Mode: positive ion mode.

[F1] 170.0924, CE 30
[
> 68.0495=18
> 83.0605=70 <C4H7N2+ (loss of C3H5NO2)>
> 84.0445=12
> 96.0682=205
> 97.0760=67 <C5H9N2+ (loss of C2H3NO2)>
> 109.0760=264 <C6H9N2+ (loss of CH3NO2)>
> 110.0712=183
> 124.0586=25
> 124.0869=999 <C6H10N3+ (loss of CH2O2)>
> 125.0709=33
> 126.1025=64 <C6H12N3+ (loss of CO2)>
> 153.0656=12 <C7H9N2O2+ (loss of NH3)>
> 170.0923=993 <precursor>
]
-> 3-methylhistidine, C7H11N3O2, [M+H]+, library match (level 2). SMILES Cn1cncc1CC(N)C(=O)O Could also be 1-Methyl-L-histidine (Cn1cnc(CC(N)C(=O)O)c1). Belongs to Organic acids and derivatives > Carboxylic acids and derivatives. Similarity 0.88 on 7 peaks.

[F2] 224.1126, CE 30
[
> 74.0601=989 <C3H8NO+>
> 86.0601=256 <C4H8NO+>
> 93.0699=83 <C7H9+>
> 97.0284=64 <C5H5O2+>
> 110.0712=286
> 125.0152=91
> 126.0913=126 <C7H12NO+ (loss of CH6O5)>
> 128.0705=71 <C6H10NO2+ (loss of C2H8O4)>
> 140.0706=184 <C7H10NO2+ (loss of CH8O4)>
> 142.0778=88
> 158.0811=110 <C7H12NO3+ (loss of CH6O3)>
> 164.0818=329
> 179.0436=146
> 188.0916=436 <C8H14NO4+ (loss of 2 H2O)>
> 206.1022=999 <C8H16NO5+ (loss of H2O)>
> 207.0383=250
> 207.0570=65
> 224.1131=684 <precursor>
]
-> C8H18NO6+; most likely C8H17NO6 as [M+H]+. No structure assigned. Class: Organooxygen compounds. Confidence 0.91.
Chance of each structure for C8H17NO6 [M+H]+: O=CC(NCCO)C(O)C(O)C(O)CO (in silico): 0.12 | 3-(2-hydroxyethylamino)-6-(hydroxymethyl)oxane-2,4,5-triol, OCCNC1C(O)OC(CO)C(O)C1O: 0.07 | OCCNCC1OC(O)(CO)C(O)C1O: 0.04 | other: 0.77

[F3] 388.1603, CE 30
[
> 70.0652=16
> 84.0808=12
> 122.0712=13
> 134.0964=12
> 151.0753=13
> 162.0914=20
> 179.0940=92
> 179.1175=28
> 194.1175=999 <C11H16NO2+>
> 207.1128=21
> 209.1282=21
> 212.1280=51 <C11H18NO3+>
> 226.8442=13
> 226.8499=18
> 304.1654=28
> 370.1496=253 <C17H24NO8+ (loss of H2O)>
> 370.1932=17
> 388.1602=450 <precursor>
]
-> C17H26NO9+; most likely C17H25NO9 as [M+H]+. No structure assigned. Class: Organooxygen compounds. Confidence 0.99.
Chance of each structure for C17H25NO9 [M+H]+: COc1cc(C(O)CN(C)C)ccc1OC1OC(C(=O)O)C(O)C(O)C1O (in silico): 0.13 | other: 0.87

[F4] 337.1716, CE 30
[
> 60.0557=49
> 70.0652=250 <C4H8N+>
> 72.0808=47 <C4H10N+>
> 84.0808=32 <C5H10N+>
> 112.0869=73 <C5H10N3+>
> 114.0913=40 <C6H12NO+>
> 114.1025=82 <C5H12N3+>
> 116.0706=42 <C5H10NO2+>
> 130.0974=54 <C5H12N3O+>
> 158.0924=35 <C6H12N3O2+>
> 173.1396=33 <C7H17N4O+>
> 175.1189=68 <C6H15N4O2+>
> 198.1124=34 <C10H16NO3+>
> 226.8500=32
> 242.1023=35 <C11H16NO5+ (loss of CH9N3O2)>
> 257.1605=49 <C11H21N4O3+ (loss of CH4O4)>
> 319.1620=38 <C12H23N4O6+ (loss of H2O)>
> 337.1720=999 <precursor>
]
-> C12H25N4O7+; most likely C12H24N4O7 as [M+H]+. No structure assigned. Confidence 0.98.
Chance of each structure for C12H24N4O7 [M+H]+: N2-Fructopyranosylarginine, N=C(N)NCCCC(NCC1(O)OCC(O)C(O)C1O)C(=O)O: 0.22 | NC(N)=NCCCC(NCC(=O)C(O)C(O)C(O)CO)C(=O)O: 0.09 | NC(N)=NCCCC(NC1C(O)OC(CO)C(O)C1O)C(=O)O: 0.05 | other: 0.64

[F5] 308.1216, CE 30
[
> 70.0651=18 <C4H8N+>
> 72.0807=18 <C4H10N+>
> 84.0808=59 <C5H10N+>
> 86.0964=19 <C5H12N+>
> 93.0700=18 <C7H9+>
> 98.0212=36 <C2H5NNaO2+>
> 112.1120=24 <C7H14N+>
> 132.1380=22
> 134.0963=26 <C9H12N+>
> 154.0474=39 <C5H9NNaO3+>
> 162.0913=291 <C10H12NO+>
> 177.0632=28 <C7H10N2NaO2+>
> 195.0739=384 <C7H12N2NaO3+>
> 226.8458=23
> 226.8533=40
> 226.8554=31
> 245.1397=46
> 308.1215=999 <precursor>
]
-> C12H19N3NaO5+; most likely C12H19N3O5 as [M+Na]+. No structure assigned. Class: Carboxylic acids and derivatives. Confidence 0.96.
Chance of each structure for C12H19N3O5 [M+Na]+: Glycyl-prolyl-hydroxyproline, NCC(=O)N1CCCC1C(=O)N1CC(O)CC1C(=O)O: 0.41 | O=C(NCC(=O)N1CC(O)CC1C(=O)O)C1CCCN1 (in silico): 0.04 | Gly-Pro-Hyp, NCC(=O)N1CCCC1C(=O)N1CCC(O)C1C(=O)O: 0.03 | other: 0.52

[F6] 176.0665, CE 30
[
> 60.0557=68
> 70.0652=183 <C4H8N+>
> 71.0685=202
> 74.0237=85 <C2H4NO2+>
> 86.0714=44 <C3H8N3+ (loss of C2H2O4)>
> 88.0394=417 <C3H6NO2+ (loss of C2H4N2O2)>
> 98.0349=36 <C3H4N3O+ (loss of C2H6O3)>
> 112.0505=80 <C4H6N3O+ (loss of CH2O2 + H2O)>
> 112.0756=90
> 113.0789=283
> 116.0343=65 <C4H6NO3+ (loss of CH4N2O)>
> 116.0454=48 <C3H6N3O2+ (loss of C2H4O2)>
> 117.0738=37
> 130.0610=54 <C4H8N3O2+ (loss of CH2O2)>
> 131.0451=93 <C4H7N2O3+ (loss of CH3NO)>
> 134.0448=174 <C4H8NO4+ (loss of CH2N2)>
> 158.0559=66 <C5H8N3O3+ (loss of H2O)>
> 176.0665=999 <precursor>
]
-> C5H10N3O4+; most likely C5H9N3O4 as [M+H]+. No structure assigned. Class: Carboxylic acids and derivatives. Confidence 0.94.
Chance of each structure for C5H9N3O4 [M+H]+: Guanidinosuccinate, N=C(N)NC(CC(=O)O)C(=O)O: 0.46 | other: 0.54

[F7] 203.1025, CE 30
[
> 70.0652=460 <C4H8N+>
> 71.0604=143 <C3H7N2+>
> 71.0685=74
> 84.0808=778 <C5H10N+>
> 86.0601=204 <C4H8NO+>
> 88.0870=102
> 100.0757=95 <C5H10NO+>
> 112.1120=60 <C7H14N+ (loss of CHNO4)>
> 116.0706=210 <C5H10NO2+ (loss of C3H5NO2)>
> 129.1386=58
> 130.0862=382 <C6H12NO2+ (loss of C2H3NO2)>
> 132.0655=999 <C5H10NO3+ (loss of C3H5NO)>
> 158.1288=73
> 158.1539=78
> 167.0814=56 <C8H11N2O2+ (loss of 2 H2O)>
> 172.1080=62
> 186.0761=112 <C8H12NO4+ (loss of NH3)>
> 203.1028=425 <precursor>
]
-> The ion is C8H15N2O4+. Class: Carboxylic acids and derivatives. Confidence 1.00.

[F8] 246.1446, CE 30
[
> 70.0652=141 <C4H8N+>
> 72.0444=89 <C3H6NO+>
> 84.0808=999 <C5H10N+>
> 86.0601=286 <C4H8NO+>
> 87.0634=161
> 95.0604=60 <C5H7N2+>
> 114.0549=258 <C5H8NO2+>
> 115.0865=387 <C5H11N2O+>
> 116.0705=82 <C5H10NO2+>
> 126.0524=61
> 130.0862=215 <C6H12NO2+>
> 132.0654=139 <C5H10NO3+>
> 133.0687=121
> 141.1022=188 <C7H13N2O+>
> 147.1128=167 <C6H15N2O2+ (loss of C4H5NO2)>
> 204.1341=70 <C8H18N3O3+ (loss of C2H2O)>
> 228.1344=82 <C10H18N3O3+ (loss of H2O)>
> 246.1447=554 <precursor>
]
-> C10H20N3O4+; most likely C10H19N3O4 as [M+H]+. No structure assigned. Confidence 0.99.

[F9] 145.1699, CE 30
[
> 60.0808=85 <C3H10N+ (loss of C5H11N)>
> 69.0699=32
> 82.0652=47
> 86.0965=999 <C5H12N+ (loss of C3H9N)>
> 100.0757=19
> 121.9661=20
> 128.0706=22
> 128.1069=16
> 145.1698=336 <precursor>
]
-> The ion is C8H21N2+. Class: Organonitrogen compounds. Confidence 1.00.
Chance of each structure for C8H21N2 [M]+: C[N+](C)(C)CCCCCN: 0.39 | other: 0.61

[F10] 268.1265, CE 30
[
> 84.0808=24 <C5H10N+>
> 88.0758=46 <C4H10NO+>
> 98.0601=15
> 110.0713=53 <C5H8N3+>
> 111.0746=18
> 136.0480=14
> 136.0617=47
> 140.0318=47 <C4H7NNaO3+>
> 156.0767=31 <C6H10N3O2+>
> 207.1105=28 <C9H16N2NaO2+ (loss of CH3NO2)>
> 222.1072=17
> 223.1051=442 <C9H16N2NaO3+ (loss of CH3NO)>
> 226.8431=21
> 250.1022=27
> 250.1170=71 <C10H17N3NaO3+ (loss of H2O)>
> 250.1300=21
> 251.0998=28 <C10H16N2NaO4+ (loss of NH3)>
> 268.1266=999 <precursor>
]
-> C10H19N3NaO4+; most likely C10H19N3O4 as [M+Na]+. No structure assigned. Class: Carboxylic acids and derivatives. Confidence 0.95.

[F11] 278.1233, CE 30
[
> 70.0652=83 <C4H8N+>
> 84.0809=37
> 97.0285=25
> 100.0758=59 <C5H10NO+>
> 112.0756=44 <C6H10NO+>
> 116.0705=109 <C5H10NO2+>
> 128.0705=394 <C6H10NO2+>
> 196.0969=36
> 201.0391=30
> 214.1073=137 <C10H16NO4+ (loss of CH2O2 + H2O)>
> 218.0648=54
> 226.8461=28
> 226.8546=53
> 232.1178=184 <C10H18NO5+ (loss of CH2O2)>
> 233.1286=28
> 242.1021=353 <C11H16NO5+ (loss of 2 H2O)>
> 260.1128=999 <C11H18NO6+ (loss of H2O)>
> 278.1236=478 <precursor>
]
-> C11H20NO7+; most likely C11H19NO7 as [M+H]+. No structure assigned. Class: Carboxylic acids and derivatives. Confidence 0.98.
Chance of each structure for C11H19NO7 [M+H]+: N-(1-Deoxy-1-fructosyl)proline, O=C(O)C1CCCN1CC1(O)OC(CO)C(O)C1O: 0.27 | O=C(O)C1CCCN1CC1(O)OCC(O)C(O)C1O: 0.16 | O=C(OCC1OC(O)C(O)C(O)C1O)C1CCCN1: 0.04 | O=CC(O)C(O)C(O)C(O)CN1CCCC1C(=O)O (in silico): 0.04 | other: 0.49

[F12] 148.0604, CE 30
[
> 56.0495=22 <C3H6N+ (loss of C2H4O4)>
> 84.0445=999 <C4H6NO+ (loss of CH2O2 + H2O)>
> 85.0285=22 <C4H5O2+ (loss of CH5NO2)>
> 85.0842=11
> 102.0550=365 <C4H8NO2+ (loss of CH2O2)>
> 102.0914=12
> 130.0499=413 <C5H8NO3+ (loss of H2O)>
> 148.0605=422 <precursor>
]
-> C5H9NO4, seen as [M+H]+. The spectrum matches glutamic acid, NC(CCC(=O)O)C(=O)O (MSI level 2). Class: Organic acids and derivatives / Carboxylic acids and derivatives. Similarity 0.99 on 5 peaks.
